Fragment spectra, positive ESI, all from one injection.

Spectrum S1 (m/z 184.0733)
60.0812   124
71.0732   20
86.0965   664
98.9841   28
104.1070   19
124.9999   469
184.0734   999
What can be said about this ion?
Composition C5H15NO4P+; not identified further. Confidence 1.00. RT 18 s.
Ranked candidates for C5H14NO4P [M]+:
  Phosphocholine, C[N+](C)(C)CCOP(=O)([O-])O: 0.48
  not listed: 0.52
Peak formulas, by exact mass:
  m/z 184.0734 C5H15NO4P+ precursor
  m/z 124.9999 C2H6O4P+ (C3H9N lost)
  m/z 98.9841 H4O4P+ (C5H11N lost)
  m/z 86.0965 C5H12N+ (H3PO4 lost)
  m/z 60.0812 C3H10N+ (C2H5O4P lost)

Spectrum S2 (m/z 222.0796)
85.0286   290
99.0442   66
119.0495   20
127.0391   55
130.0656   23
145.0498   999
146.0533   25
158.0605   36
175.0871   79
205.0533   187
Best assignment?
Composition C8H16NO4S+; not identified further. Confidence 0.97. RT 24 s.
Peak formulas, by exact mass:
  m/z 205.0533 C8H13O4S+ (NH3 lost)
  m/z 145.0498 C6H9O4+ (C2H7NS lost)
  m/z 127.0391 C6H7O3+ (C2H9NOS lost)
  m/z 99.0442 C5H7O2+ (C3H9NO2S lost)
  m/z 85.0286 C4H5O2+ (C4H11NO2S lost)

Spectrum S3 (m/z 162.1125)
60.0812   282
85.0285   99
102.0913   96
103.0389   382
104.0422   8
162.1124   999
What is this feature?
Composition C7H16NO3+; not identified further. Confidence 1.00. RT 15 s.
Peak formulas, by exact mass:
  m/z 162.1124 C7H16NO3+ precursor
  m/z 103.0389 C4H7O3+ (C3H9N lost)
  m/z 102.0913 C5H12NO+ (C2H4O2 lost)
  m/z 85.0285 C4H5O2+ (C3H11NO lost)
  m/z 60.0812 C3H10N+ (C4H6O3 lost)

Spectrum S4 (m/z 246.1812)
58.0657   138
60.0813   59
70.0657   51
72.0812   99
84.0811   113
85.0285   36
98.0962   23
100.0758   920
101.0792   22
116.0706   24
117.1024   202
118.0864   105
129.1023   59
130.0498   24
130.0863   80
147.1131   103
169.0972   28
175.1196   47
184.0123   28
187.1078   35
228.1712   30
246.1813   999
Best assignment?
Composition C11H24N3O3+; not identified further. Likely class: Carboxylic acids and derivatives. Confidence 1.00. RT 15 s.
Ranked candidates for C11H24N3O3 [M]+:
  C[N+](C)(C)CC(=O)NCCCCC(N)C(=O)O: 0.22
  C[N+](C)(C)CC(=O)NC(CCCCN)C(=O)O (in silico): 0.12
  not listed: 0.66
Peak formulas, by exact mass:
  m/z 246.1813 C11H24N3O3+ precursor
  m/z 147.1131 C6H15N2O2+ (C5H9NO lost)
  m/z 130.0863 C6H12NO2+ (C5H12N2O lost)
  m/z 129.1023 C6H13N2O+ (C5H11NO2 lost)
  m/z 118.0864 C5H12NO2+ (C6H12N2O lost)
  m/z 117.1024 C5H13N2O+ (C6H11NO2 lost)
  m/z 100.0758 C5H10NO+ (C6H14N2O2 lost)
  m/z 84.0811 C5H10N+ (C6H14N2O3 lost)
  m/z 72.0812 C4H10N+ (C7H14N2O3 lost)
  m/z 70.0657 C4H8N+ (C7H16N2O3 lost)
  m/z 60.0813 C3H10N+ (C8H14N2O3 lost)
  m/z 58.0657 C3H8N+ (C8H16N2O3 lost)

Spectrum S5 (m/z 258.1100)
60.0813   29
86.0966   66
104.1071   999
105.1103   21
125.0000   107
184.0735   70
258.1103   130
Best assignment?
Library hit: Glycero-3-phosphocholine; C8H21NO6P; [M]+; C[N+](C)(C)CCOP(=O)(O)OCC(O)CO. (Lipids and lipid-like molecules > Glycerophospholipids). RT 18 s.
Peak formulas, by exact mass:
  m/z 258.1103 C8H21NO6P+ precursor
  m/z 184.0735 C5H15NO4P+ (C3H6O2 lost)
  m/z 125.0000 C2H6O4P+ (C6H15NO2 lost)
  m/z 104.1071 C5H14NO+ (C3H7O5P lost)
  m/z 86.0966 C5H12N+ (C3H9O6P lost)
  m/z 60.0813 C3H10N+ (C5H11O6P lost)

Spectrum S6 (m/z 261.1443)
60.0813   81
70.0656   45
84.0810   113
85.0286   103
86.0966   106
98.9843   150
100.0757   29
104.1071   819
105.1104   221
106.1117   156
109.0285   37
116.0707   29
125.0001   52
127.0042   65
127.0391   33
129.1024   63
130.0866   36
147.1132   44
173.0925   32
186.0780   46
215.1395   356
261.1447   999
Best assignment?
Composition C11H21N2O5+; not identified further. Confidence 0.97. RT 18 s.
Peak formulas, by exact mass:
  m/z 261.1447 C11H21N2O5+ precursor
  m/z 215.1395 C10H19N2O3+ (CH2O2 lost)
  m/z 147.1132 C6H15N2O2+ (C5H6O3 lost)
  m/z 130.0866 C6H12NO2+ (C5H9NO3 lost)
  m/z 129.1024 C6H13N2O+ (C5H8O4 lost)
  m/z 127.0391 C6H7O3+ (C5H14N2O2 lost)
  m/z 109.0285 C6H5O2+ (C5H16N2O3 lost)
  m/z 104.1071 C5H14NO+ (C6H7NO4 lost)
  m/z 86.0966 C5H12N+ (C6H9NO5 lost)
  m/z 85.0286 C4H5O2+ (C7H16N2O3 lost)
  m/z 84.0810 C5H10N+ (C6H11NO5 lost)
  m/z 70.0656 C4H8N+ (C7H13NO5 lost)
  m/z 60.0813 C3H10N+

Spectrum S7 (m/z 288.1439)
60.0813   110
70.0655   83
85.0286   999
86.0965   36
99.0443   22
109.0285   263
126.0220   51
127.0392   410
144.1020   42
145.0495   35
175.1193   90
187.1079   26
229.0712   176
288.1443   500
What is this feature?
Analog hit: CAR 5:1 | [M]+ | delta +43.9898 | +CO2. Ion formula C13H22NO6+. Suggests a carboxyl group added. Treat the relationship as a lead only. RT 24 s.
Peak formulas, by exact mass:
  m/z 288.1443 C13H22NO6+ precursor
  m/z 229.0712 C10H13O6+ (C3H9N lost)
  m/z 145.0495 C6H9O4+ (C7H13NO2 lost)
  m/z 144.1020 C7H14NO2+ (C6H8O4 lost)
  m/z 127.0392 C6H7O3+ (C7H15NO3 lost)
  m/z 99.0443 C5H7O2+ (C8H15NO4 lost)
  m/z 85.0286 C4H5O2+
  m/z 60.0813 C3H10N+

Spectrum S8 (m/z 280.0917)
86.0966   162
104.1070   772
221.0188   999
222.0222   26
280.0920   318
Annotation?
[M+Na]+ of C8H20NO6P: Glycero-3-phosphocholine, C[N+](C)(C)CCOP(=O)([O-])OCC(O)CO. Likely class: Glycerophospholipids. Confidence 0.98. RT 17 s.
Ranked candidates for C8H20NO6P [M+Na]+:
  Glycero-3-phosphocholine, C[N+](C)(C)CCOP(=O)([O-])OCC(O)CO: 0.98
  not listed: 0.02
Peak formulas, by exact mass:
  m/z 280.0920 C8H20NNaO6P+ precursor
  m/z 221.0188 C5H11NaO6P+ (*CCOP(=O)([O-])OCC(O)CO)
  m/z 104.1070 C5H14NO+ choline
  m/z 86.0966 C5H12N+ (C3H8NaO6P lost)

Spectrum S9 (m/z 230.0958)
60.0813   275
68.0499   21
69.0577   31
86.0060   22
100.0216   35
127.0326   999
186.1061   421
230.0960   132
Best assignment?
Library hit: Ergothioneine; C9H15N3O2S; [M+H]+; C[N+](C)(C)C(Cc1c[nH]c(=S)[nH]1)C(=O)[O-]. RT 18 s.
Peak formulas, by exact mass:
  m/z 230.0960 C9H16N3O2S+ precursor
  m/z 186.1061 C8H16N3S+ (CO2 lost)
  m/z 127.0326 C5H7N2S+ (C4H9NO2 lost)
  m/z 100.0216 C4H6NS+ (C5H10N2O2 lost)
  m/z 86.0060 C3H4NS+ (C6H12N2O2 lost)
  m/z 68.0499 C4H6N+ (C5H10N2O2S lost)
  m/z 60.0813 C3H10N+ protonated trimethylamine

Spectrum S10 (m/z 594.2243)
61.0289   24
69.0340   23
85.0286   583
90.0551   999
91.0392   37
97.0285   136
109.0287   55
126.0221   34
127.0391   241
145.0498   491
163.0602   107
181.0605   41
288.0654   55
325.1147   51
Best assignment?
Composition C21H40NO18+; not identified further. Confidence 0.93. RT 19 s.
Peak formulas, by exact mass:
  m/z 325.1147 C12H21O10+
  m/z 288.0654 C18H10NO3+
  m/z 163.0602 C6H11O5+
  m/z 145.0498 C6H9O4+
  m/z 127.0391 C6H7O3+
  m/z 109.0287 C6H5O2+
  m/z 97.0285 C5H5O2+
  m/z 85.0286 C4H5O2+

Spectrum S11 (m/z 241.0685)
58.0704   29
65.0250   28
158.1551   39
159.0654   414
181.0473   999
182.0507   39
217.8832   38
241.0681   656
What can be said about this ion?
triacetin, CC(=O)OCC(COC(C)=O)OC(C)=O or a close isomer (C9H14O6, [M+Na]+). Confidence 0.95. RT 2 s.
Ranked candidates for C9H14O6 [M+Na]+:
  triacetin, CC(=O)OCC(COC(C)=O)OC(C)=O: 0.45
  not listed: 0.55
Peak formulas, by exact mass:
  m/z 241.0681 C9H14NaO6+ precursor
  m/z 181.0473 C7H10NaO4+ (C2H4O2 lost)
  m/z 159.0654 C7H11O4+ (C2H3NaO2 lost)

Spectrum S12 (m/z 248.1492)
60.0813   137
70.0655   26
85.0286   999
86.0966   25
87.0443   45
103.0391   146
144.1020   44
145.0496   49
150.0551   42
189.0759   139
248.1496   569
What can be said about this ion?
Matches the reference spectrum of CAR 4:0;O: C11H21NO5, ion [M+H]+. RT 22 s.
Peak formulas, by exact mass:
  m/z 248.1496 C11H22NO5+ precursor
  m/z 189.0759 C8H13O5+ (C3H9N lost)
  m/z 144.1020 C7H14NO2+ (C4H8O3 lost)
  m/z 103.0391 C4H7O3+ (C7H15NO2 lost)
  m/z 85.0286 C4H5O2+ (C7H17NO3 lost)
  m/z 60.0813 C3H10N+ (C8H12O5 lost)

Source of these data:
Organism: Mus musculus
Acquired on: Q Exactive
Study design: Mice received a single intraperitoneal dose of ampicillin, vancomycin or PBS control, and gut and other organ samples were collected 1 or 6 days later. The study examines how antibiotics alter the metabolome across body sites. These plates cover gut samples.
Sample metadata: method: reverse phase C18, positive ESI, Q Exactive; extract: methanol-water (1:1); material: liver
Project: ABX 3D Mouse Plates 1-16
Keywords: 3DMouse
MassIVE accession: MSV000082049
